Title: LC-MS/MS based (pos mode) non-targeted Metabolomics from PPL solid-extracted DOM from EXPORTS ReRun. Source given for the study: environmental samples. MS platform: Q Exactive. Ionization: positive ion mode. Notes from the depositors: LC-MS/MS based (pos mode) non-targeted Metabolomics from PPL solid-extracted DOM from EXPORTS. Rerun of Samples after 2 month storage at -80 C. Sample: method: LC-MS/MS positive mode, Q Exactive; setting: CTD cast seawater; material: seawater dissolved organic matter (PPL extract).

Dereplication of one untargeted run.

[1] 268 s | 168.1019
69.034[0.009]|70.066[0.117] C4H8N+ (C5H6O2 lost)|81.070[0.008]|83.049[0.007]|84.960[0.005]|98.985[0.076]|111.081[0.014] C7H11O+ (C2H3NO lost)|112.112[0.015] C7H14N+ (C2O2 lost)|
116.967[0.019]|125.084[0.013]|127.016[0.010]|136.076[0.015] C8H10NO+ (CH4O lost)|138.055[0.062] C7H8NO2+ (C2H6 lost)|139.982[0.016]|140.070[0.006]|140.107[0.008]|
152.071[0.005]|153.078[0.236] C8H11NO2+•|168.102[1.000] precursor
Result: Composition C9H14NO2+; not identified further.

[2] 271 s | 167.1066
55.055[0.169] C4H7+ (C6H8O2 lost)|67.055[0.147] C5H7+ (C5H8O2 lost)|69.034[0.121] C4H5O+ (C6H10O lost)|79.055[0.187] C6H7+ (C4H8O2 lost)|81.070[0.534] C6H9+ (C4H6O2 lost)|84.960[0.939]|91.055[0.103] C7H7+ (C3H8O2 lost)|93.070[0.252] C7H9+ (C3H6O2 lost)|
95.086[0.107] C7H11+ (C3H4O2 lost)|97.101[0.407] C7H13+ (C3H2O2 lost)|102.970[0.119]|107.049[0.150] C7H7O+ (C3H8O lost)|107.086[0.593] C8H11+ (C2H4O2 lost)|109.065[0.598] C7H9O+ (C3H6O lost)|121.065[0.167] C8H9O+ (C2H6O lost)|121.101[0.435] C9H13+ (CH2O2 lost)|
125.060[0.138] C7H9O2+ (C3H6 lost)|125.096[1.000] C8H13O+ (C2H2O lost)|139.112[0.111] C9H15O+ (CO lost)|149.060[0.120]|149.096[0.215] C10H13O+ (H2O lost)|167.106[0.804] precursor
Result: Composition C10H15O2+; not identified further.

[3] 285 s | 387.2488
55.055[0.045] C4H7+|74.097[0.174] C4H12N+|83.086[0.059] C6H11+|97.065[0.037]|100.076[0.053] C5H10NO+|100.112[0.312] C6H14N+|109.065[0.030]|111.044[0.129] C6H7O2+|
128.071[0.123] C6H10NO2+|140.071[0.060] C7H10NO2+|182.154[0.375] C11H20NO+|189.091[0.032]|209.164[0.040]|210.149[1.000] C12H20NO2+ (C7H15NO4 lost)|223.112[0.032]|227.175[0.055]|
228.159[0.144] C12H22NO3+ (C7H13NO3 lost)|242.175[0.138] C13H24NO3+ (C6H11NO3 lost)|245.185[0.034]|259.200[0.040]|337.212[0.115] C18H29N2O4+ (CH6O2 lost)|369.239[0.037]
Result: Ion C19H35N2O6+, likely [M+H]+ of C19H34N2O6; structure open.

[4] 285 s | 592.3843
57.071[0.052] C4H9+|74.097[0.501] C4H12N+|122.097[0.102] C8H12N+|140.107[1.000] C8H14NO+|193.892[0.034]|203.000[0.042]|218.099[0.266]|574.373[0.146]|
592.386[0.566] precursor
Result: Composition C33H54NO8+; not identified further.

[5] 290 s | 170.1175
55.018[0.107] C3H3O+ (C6H13NO lost)|55.055[0.588] C4H7+ (C5H9NO2 lost)|57.070[0.213] C4H9+ (C5H7NO2 lost)|67.055[0.326] C5H7+ (C4H9NO2 lost)|79.055[0.384] C6H7+ (C3H9NO2 lost)|81.070[0.190] C6H9+ (C3H7NO2 lost)|83.086[0.837] C6H11+ (C3H5NO2 lost)|86.060[0.136] C4H8NO+ (C5H8O lost)|
92.050[0.116] C6H6N+ (C3H10O2 lost)|93.058[0.136] C6H7N+•|93.070[0.219] C7H9+ (C2H7NO2 lost)|97.102[1.000] C7H13+ (C2H3NO2 lost)|100.112[0.128] C6H14N+ (C3H2O2 lost)|107.086[0.728] C8H11+ (CH5NO2 lost)|124.112[0.453] C8H14N+ (CH2O2 lost)|125.096[0.723] C8H13O+ (CH3NO lost)|
128.951[0.457]|135.080[0.295] C9H11O+ (H2O + NH3 lost)|142.123[0.289] C8H16NO+ (CO lost)|146.961[0.375]|153.091[0.133] C9H13O2+ (NH3 lost)|170.117[0.380] precursor
Result: Composition C9H16NO2+; not identified further. May be an in-source fragment.

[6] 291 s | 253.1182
105.070[0.015]|107.086[0.013]|119.086[0.020] C9H11+ (C3H6N2O4 lost)|133.066[0.014]|133.076[0.051] C8H9N2+ (C4H8O4 lost)|134.084[0.027]|145.076[0.019] C9H9N2+ (C3H8O4 lost)|147.055[0.042] C8H7N2O+ (C4H10O3 lost)|
147.080[0.026] C10H11O+ (C2H6N2O3 lost)|147.116[0.014]|161.071[0.454] C9H9N2O+ (C3H8O3 lost)|161.096[0.015]|165.091[0.018] C10H13O2+ (C2H4N2O2 lost)|175.075[0.013]|179.106[0.016]|189.066[0.081] C10H9N2O2+ (C2H8O2 lost)|
193.098[0.182] C10H13N2O2+ (C2H4O2 lost)|194.105[0.153] C10H14N2O2+•|207.101[0.019]|217.951[0.042]|221.092[0.210] C11H13N2O3+ (CH4O lost)|253.118[1.000] precursor
Result: Ion C12H17N2O4+, likely [M+H]+ of C12H16N2O4; structure open.
Possible structures for C12H16N2O4 [M+H]+ (probability): methyl 3-[5-(3-methoxy-3-oxopropyl)pyrazin-2-yl]propanoate, COC(=O)CCc1cnc(CCC(=O)OC)cn1: 0.11; other: 0.89

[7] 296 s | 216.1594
71.086[0.162] C5H11+ (C6H11NO3 lost)|85.065[0.068] C5H9O+ (C6H13NO2 lost)|88.113[0.156] C5H14N+ (C6H8O3 lost)|110.060[0.026]|133.928[0.024]|151.939[0.032]|152.143[0.027]|170.154[1.000] C10H20NO+ (CH2O2 lost)|
198.149[0.617] C11H20NO2+ (H2O lost)
Result: Ion C11H22NO3+, likely [M+H]+ of C11H21NO3; structure open. Class: Fatty Acyls.
Possible structures for C11H21NO3 [M+H]+ (probability): 6-oxo-6-(pentylamino)hexanoic acid, CCCCCNC(=O)CCCCC(=O)O: 0.39; 6-(3-methylbutylamino)-6-oxohexanoic acid, CC(C)CCNC(=O)CCCCC(=O)O: 0.19; 6-(2-methylbutylamino)-6-oxohexanoic acid, CCC(C)CNC(=O)CCCCC(=O)O: 0.09; other: 0.33

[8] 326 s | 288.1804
55.055[0.022]|69.070[0.141] C5H9+|83.050[0.030]|96.081[0.347] C6H10N+ (C8H16O5 lost)|97.065[0.058] C6H9O+ (C8H17NO4 lost)|111.044[0.130] C6H7O2+ (C8H19NO3 lost)|114.092[1.000] C6H12NO+ (C8H14O4 lost)|115.075[0.060] C6H11O2+ (C8H15NO3 lost)|
129.055[0.025]|129.091[0.184] C7H13O2+ (C7H13NO3 lost)|143.070[0.038]|146.117[0.118] C7H16NO2+ (C7H10O3 lost)|178.123[0.077] C11H16NO+ (C3H10O4 lost)|180.138[0.030]|206.117[0.191] C12H16NO2+ (C2H10O3 lost)|224.128[0.261] C12H18NO3+ (C2H8O2 lost)|
228.159[0.200] C12H22NO3+ (C2H4O2 lost)|256.154[0.141]
Result: Ion C14H26NO5+, likely [M+H]+ of C14H25NO5; structure open. Class: Fatty Acyls.
Possible structures for C14H25NO5 [M+H]+ (probability): COC(=O)CCCCCNC(=O)CCCCCC(=O)O (in silico): 0.10; COC(=O)CCCCCNC(=O)CCCCC(=O)OC (in silico): 0.05; other: 0.85

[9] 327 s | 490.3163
74.097[0.208] C4H12N+|81.034[0.035]|81.070[0.035]|91.055[0.025]|93.070[0.050] C7H9+|105.070[0.023]|109.065[0.029]|110.097[1.000] C7H12N+|
150.128[0.021]|217.811[0.026]|416.315[0.080]|454.297[0.026]|462.322[0.028]|472.306[0.311]|490.316[0.450] precursor
Result: Composition C28H44NO6+; not identified further.
Possible structures for C28H43NO6 [M+H]+ (probability): Borrelidin, CC1CC(C)CC(C)C(O)C(C#N)=CC=CCC(C2CCCC2C(=O)O)OC(=O)CC(O)C(C)C1: 0.14; other: 0.86

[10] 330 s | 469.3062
57.071[0.039] C4H9+|74.097[0.389] C4H12N+|75.100[0.067]|79.055[0.024] C6H7+|93.070[0.068] C7H9+|95.049[0.028] C6H7O+|99.044[0.028] C5H7O2+|105.071[0.031] C8H9+|
109.065[0.033] C7H9O+|111.044[0.029] C6H7O2+|121.101[0.030] C9H13+|122.096[0.024] C8H12N+|124.076[0.023] C7H10NO+|134.096[0.059] C9H12N+|137.059[0.027] C8H9O2+|152.107[0.110] C9H14NO+|
171.117[0.023] C13H15+|218.957[0.051]|285.196[0.040]|303.207[0.162] C18H27N2O2+ (C10H14O2 lost)|451.295[0.085]|469.306[1.000] precursor
Result: Tentative composition C28H41N2O4+.

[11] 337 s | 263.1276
69.034[0.161] C4H5O+ (C11H14O3 lost)|83.050[0.262] C5H7O+ (C10H12O3 lost)|105.070[0.343] C8H9+ (C7H10O4 lost)|119.086[0.175] C9H11+ (C6H8O4 lost)|121.065[0.357] C8H9O+ (C7H10O3 lost)|133.065[0.242] C9H9O+ (C6H10O3 lost)|133.101[0.182] C10H13+ (C5H6O4 lost)|135.080[0.270] C9H11O+ (C6H8O3 lost)|
147.080[0.182] C10H11O+ (C5H8O3 lost)|147.117[0.199] C11H15+ (C4H4O4 lost)|151.075[0.895] C9H11O2+ (C6H8O2 lost)|157.101[0.224] C12H13+ (C3H6O4 lost)|161.096[0.154] C11H13O+ (C4H6O3 lost)|171.117[0.241] C13H15+ (C2H4O4 lost)|175.111[0.338]|189.127[0.413] C13H17O+ (C2H2O3 lost)|
193.122[0.170] C12H17O2+ (C3H2O2 lost)|199.112[0.222] C14H15O+ (CH2O2 + H2O lost)|203.107[0.274] C13H15O2+ (C2H4O2 lost)|217.122[1.000] C14H17O2+ (CH2O2 lost)|235.133[0.165] C14H19O3+ (CO lost)|263.128[0.227] precursor
Result: Composition C15H19O4+; not identified further.

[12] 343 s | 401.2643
55.055[0.045] C4H7+|74.097[0.381] C4H12N+|75.100[0.039]|83.050[0.040] C5H7O+|83.086[0.050] C6H11+|97.065[0.040]|100.112[0.413] C6H14N+|111.044[0.188] C6H7O2+|
114.091[0.066] C6H12NO+|115.075[0.050] C6H11O2+|128.071[0.108] C6H10NO2+|140.070[0.051] C7H10NO2+|143.070[0.040] C7H11O3+|182.154[0.330] C11H20NO+|210.149[1.000] C12H20NO2+ (C8H17NO4 lost)|217.820[0.091]|
227.175[0.051]|228.160[0.101] C12H22NO3+ (C8H15NO3 lost)|242.175[0.258]|259.202[0.106] C13H27N2O3+ (C7H10O3 lost)|337.215[0.106]|369.238[0.092]
Result: Ion C20H37N2O6+, likely [M+H]+ of C20H36N2O6; structure open. Class: Fatty Acyls.
Possible structures for C20H36N2O6 [M+H]+ (probability): COC(=O)CCCCC(=O)NCCCCCCNC(=O)CCCCC(=O)OC: 0.24; O=C(O)CCCCCC(=O)NCCCCCCNC(=O)CCCCCC(=O)O: 0.03; other: 0.73

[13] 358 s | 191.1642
57.071[0.225] C4H9+ (C6H14O3 lost)|59.050[1.000] C3H7O+ (C7H16O2 lost)|73.029[0.038]|91.055[0.042]|105.070[0.050]|107.086[0.055] C8H11+ (C2H12O3 lost)|116.966[0.133]|117.055[0.098]|
117.070[0.050]|119.086[0.044]|121.065[0.034]|131.086[0.119]|135.080[0.038]|139.983[0.145]|145.101[0.140]|149.096[0.042]|
154.969[0.047]|163.075[0.062]|163.112[0.058]|167.952[0.033]|167.977[0.271]|173.096[0.079]
Result: Ion C10H23O3+, likely [M+H]+ of C10H22O3; structure open. Class: Organooxygen compounds.

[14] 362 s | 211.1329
69.070[0.031]|71.050[0.161] C4H7O+ (C8H12O2 lost)|95.086[0.055] C7H11+ (C5H8O3 lost)|107.086[0.045] C8H11+ (C4H8O3 lost)|109.065[0.024]|111.044[0.206] C6H7O2+ (C6H12O lost)|111.081[0.026]|113.060[0.041] C6H9O2+ (C6H10O lost)|
123.081[1.000] C8H11O+ (C4H8O2 lost)|123.117[0.036]|125.096[0.175] C8H13O+ (C4H6O2 lost)|127.075[0.053] C7H11O2+ (C5H8O lost)|141.091[0.041] C8H13O2+ (C4H6O lost)|151.112[0.159] C10H15O+ (C2H4O2 lost)|153.091[0.830] C9H13O2+ (C3H6O lost)|165.127[0.118] C11H17O+ (CH2O2 lost)|
169.101[0.023]|169.122[0.027]|193.122[0.078] C12H17O2+ (H2O lost)|211.133[0.882] precursor
Result: Composition C12H19O3+; not identified further.

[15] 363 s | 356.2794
57.071[0.043] C4H9+|58.066[1.000] C3H8N+|74.097[0.584] C4H12N+|81.070[0.080] C6H9+|84.081[0.055] C5H10N+|95.086[0.032]|123.117[0.202] C9H15+|140.143[0.102] C9H18N+|
261.114[0.028]|339.146[0.024]|356.280[0.388] precursor
Result: Ion C20H38NO4+, likely [M+H]+ of C20H37NO4; structure open. Class: Fatty Acyls.
Possible structures for C20H37NO4 [M+H]+ (probability): COC(=O)CCCCCCCCC(=O)OC1CC(C)(C)NC(C)(C)C1 (in silico): 0.11; CCC(C)(CC(C)(C)C(=O)OC)C(=O)OC1CC(C)(C)NC(C)(C)C1: 0.03; other: 0.86

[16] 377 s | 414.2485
57.071[0.105] C4H9+|74.097[1.000] C4H12N+|83.050[0.079] C5H7O+|95.049[0.062] C6H7O+|95.086[0.051] C7H11+|107.086[0.030]|109.065[0.065] C7H9O+|123.081[0.043] C8H11O+|
137.096[0.041] C9H13O+|139.111[0.039]|140.107[0.035]|143.070[0.051] C7H11O3+|161.095[0.025]|165.091[0.073] C10H13O2+|183.102[0.109] C10H15O3+|201.112[0.029]|
217.768[0.126]|219.138[0.027]|303.313[0.028]|303.346[0.030]|324.852[0.026]|347.153[0.028]
Result: Composition C21H36NO7+; not identified further.

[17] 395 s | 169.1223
57.045[0.055]|57.071[0.343] C4H9+ (C6H8O2 lost)|81.070[0.056] C6H9+ (C4H8O2 lost)|95.086[0.032]|109.065[0.062] C7H9O+ (C3H8O lost)|109.102[0.035]|113.060[1.000] C6H9O2+ (C4H8 lost)|113.107[0.024]|
123.081[0.031]|123.117[0.051] C9H15+ (CH2O2 lost)|128.951[0.110]|141.070[0.037]|146.962[0.083]|154.078[0.060]|169.122[0.764] precursor
Result: Ion C10H17O2+, likely [M+H]+ of C10H16O2; structure open.

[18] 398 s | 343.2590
69.071[0.123] C5H9+|71.086[0.088] C5H11+|85.065[0.071] C5H9O+|88.113[0.174] C5H14N+|96.081[0.300] C6H10N+|97.065[0.055] C6H9O+|111.044[0.036]|114.092[0.581] C6H12NO+|
129.091[0.231] C7H13O2+|146.117[0.048] C7H16NO2+ (C11H19NO2 lost)|170.154[0.775] C10H20NO+ (C8H15NO3 lost)|178.122[0.063]|180.138[0.052] C11H18NO+ (C7H17NO3 lost)|181.101[0.035]|198.149[1.000] C11H20NO2+ (C7H15NO2 lost)|206.117[0.158]|
218.261[0.086]|224.128[0.243]|228.159[0.131] C12H22NO3+ (C6H13NO lost)|256.155[0.177] C13H22NO4+ (C5H13N lost)|297.148[0.041]|343.258[0.093] precursor
Result: Ion C18H35N2O4+, likely [M+H]+ of C18H34N2O4; structure open.
Possible structures for C18H34N2O4 [M+H]+ (probability): CCCCCNC(=O)CCCCC(=O)NCCCCCC(=O)OC (in silico): 0.18; other: 0.82

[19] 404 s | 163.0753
80.946[0.065]|98.956[0.021]|105.034[1.000] C7H5O+ (C3H6O lost)|107.086[0.021]|116.966[0.081]|139.982[0.215]|163.075[0.214] precursor
Result: Composition C10H11O2+; not identified further. May be an in-source fragment.

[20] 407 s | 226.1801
55.055[0.265] C4H7+ (C9H17NO2 lost)|57.071[0.219] C4H9+ (C9H15NO2 lost)|67.055[0.232] C5H7+ (C8H17NO2 lost)|69.071[0.313] C5H9+ (C8H15NO2 lost)|71.086[0.127] C5H11+ (C8H13NO2 lost)|79.055[0.127] C6H7+ (C7H17NO2 lost)|81.070[0.607] C6H9+ (C7H15NO2 lost)|83.086[0.663] C6H11+ (C7H13NO2 lost)|
93.070[0.222] C7H9+ (C6H15NO2 lost)|95.086[0.504] C7H11+ (C6H13NO2 lost)|97.065[0.161] C6H9O+ (C7H15NO lost)|97.102[0.375] C7H13+ (C6H11NO2 lost)|100.076[0.131] C5H10NO+ (C8H14O lost)|107.086[0.359] C8H11+ (C5H13NO2 lost)|111.081[0.160] C7H11O+ (C6H13NO lost)|121.101[0.332] C9H13+ (C4H11NO2 lost)|
124.112[0.155] C8H14N+ (C5H10O2 lost)|163.148[0.580] C12H19+ (CH5NO2 lost)|180.175[1.000] C12H22N+ (CH2O2 lost)|181.158[0.179] C12H21O+ (CH3NO lost)|198.185[0.152] C12H24NO+ (CO lost)|226.180[0.947] precursor
Result: Composition C13H24NO2+; not identified further.
Possible structures (probability): 13-amino-13-oxotridecanoic acid, NC(=O)CCCCCCCCCCCC(=O)O as [M+H-H2O]+ (in silico): 0.09; azacyclotetradecane-2,14-dione, O=C1CCCCCCCCCCCC(=O)N1 as [M+H]+: 0.03; 12-(methylamino)-12-oxododecanoic acid, CNC(=O)CCCCCCCCCCC(=O)O as [M+H-H2O]+: 0.03; other: 0.85

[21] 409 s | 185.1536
57.070[0.082] C4H9+ (C7H12O2 lost)|67.055[0.768] C5H7+ (C6H14O2 lost)|69.071[0.187] C5H9+ (C6H12O2 lost)|71.050[0.319] C4H7O+ (C7H14O lost)|74.097[0.193]|79.055[0.094] C6H7+ (C5H14O2 lost)|81.070[0.281] C6H9+ (C5H12O2 lost)|83.086[0.137] C6H11+ (C5H10O2 lost)|
85.065[0.240] C5H9O+ (C6H12O lost)|93.070[0.338] C7H9+ (C4H12O2 lost)|107.086[0.342] C8H11+ (C3H10O2 lost)|109.101[1.000] C8H13+ (C3H8O2 lost)|114.956[0.123]|116.972[0.147]|117.980[0.210]|121.101[0.180] C9H13+ (C2H8O2 lost)|
123.117[0.082] C9H15+ (C2H6O2 lost)|132.967[0.088]|149.133[0.266] C11H17+ (2 H2O lost)|157.101[0.122]|170.108[0.097]|185.153[0.420] precursor
Result: Ion C11H21O2+, likely [M+H]+ of C11H20O2; structure open.

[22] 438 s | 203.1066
69.071[0.094] C5H9+ (C8H6O2 lost)|77.006[0.104]|97.101[0.080]|105.070[0.144] C8H9+ (C5H6O2 lost)|119.086[0.239] C9H11+ (C4H4O2 lost)|129.070[0.111] C10H9+ (C3H6O2 lost)|131.086[0.080] C10H11+ (C3H4O2 lost)|133.065[0.084] C9H9O+ (C4H6O lost)|
133.101[0.127] C10H13+ (C3H2O2 lost)|143.086[0.179] C11H11+ (C2H4O2 lost)|145.101[0.089] C11H13+ (C2H2O2 lost)|147.081[0.174] C10H11O+ (C3H4O lost)|147.117[0.094] C11H15+ (C2O2 lost)|157.101[0.294] C12H13+ (CH2O2 lost)|159.117[0.128] C12H15+ (CO2 lost)|161.096[0.916] C11H13O+ (C2H2O lost)|
161.133[0.095]|175.076[0.142] C11H11O2+ (C2H4 lost)|175.112[0.231] C12H15O+ (CO lost)|185.096[0.207] C13H13O+ (H2O lost)|185.132[0.120]|203.107[1.000] precursor
Result: Composition C13H15O2+; not identified further.

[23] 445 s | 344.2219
55.055[0.035]|57.071[0.053] C4H9+|59.050[0.031]|67.055[0.031]|74.097[0.316] C4H12N+|95.086[0.058] C7H11+|98.060[0.277] C5H8NO+|123.080[0.103] C8H11O+|
143.086[0.053] C11H11+|157.101[0.106] C12H13+ (C9H17NO3 lost)|159.117[0.067] C12H15+ (C9H15NO3 lost)|185.096[1.000] C13H13O+ (C8H17NO2 lost)|187.112[0.054] C13H15O+ (C8H15NO2 lost)|202.123[0.210] C13H16NO+ (C8H14O2 lost)|204.138[0.036]|263.179[0.032]|
273.164[0.149] C21H21+ (H9NO3 lost)|291.174[0.086]|326.214[0.056]|344.223[0.508] precursor
Result: Tentative composition C21H30NO3+.

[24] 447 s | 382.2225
55.055[0.046] C4H7+|57.071[0.130] C4H9+|74.097[1.000]|125.060[0.085] C7H9O2+|133.101[0.057] C10H13+|139.076[0.093] C8H11O2+|147.117[0.166] C11H15+|165.055[0.058] C9H9O3+|
189.163[0.059]|193.121[0.065]|195.137[0.054]|215.108[0.045]|217.122[0.071] C14H17O2+ (C6H15NO4 lost)|241.169[0.045]|255.175[0.065] C18H23O+ (C2H9NO5 lost)|273.185[0.196] C18H25O2+ (C2H7NO4 lost)|
291.196[0.170] C18H27O3+ (C2H5NO3 lost)|301.181[0.218] C19H25O3+ (CH7NO3 lost)|319.191[0.139] C19H27O4+ (CH5NO2 lost)|347.185[0.551] C20H27O5+ (H2O + NH3 lost)|359.313[0.052]|365.196[0.137] C20H29O6+ (NH3 lost)
Result: Composition C20H32NO6+; not identified further.

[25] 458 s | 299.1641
105.070[0.123] C8H9+ (C11H14O3 lost)|107.086[0.116] C8H11+ (C11H12O3 lost)|119.085[0.149] C9H11+ (C10H12O3 lost)|133.101[0.159] C10H13+ (C9H10O3 lost)|143.085[0.259] C11H11+ (C8H12O3 lost)|149.941[0.115]|157.101[0.182] C12H13+ (C7H10O3 lost)|159.116[0.190] C12H15+ (C7H8O3 lost)|
161.096[0.123] C11H13O+ (C8H10O2 lost)|171.117[0.140] C13H15+ (C6H8O3 lost)|173.096[0.140]|181.100[0.099]|183.116[0.168] C14H15+ (C5H8O3 lost)|195.116[0.131] C15H15+ (C4H8O3 lost)|197.132[0.132]|211.148[0.131]|
225.163[0.379]|235.147[0.124]|253.159[0.394] C18H21O+ (CH2O2 lost)|271.169[0.302] C18H23O2+ (CO lost)|281.153[0.344] C19H21O2+ (H2O lost)|299.164[1.000] precursor
Result: Composition C19H23O3+; not identified further.
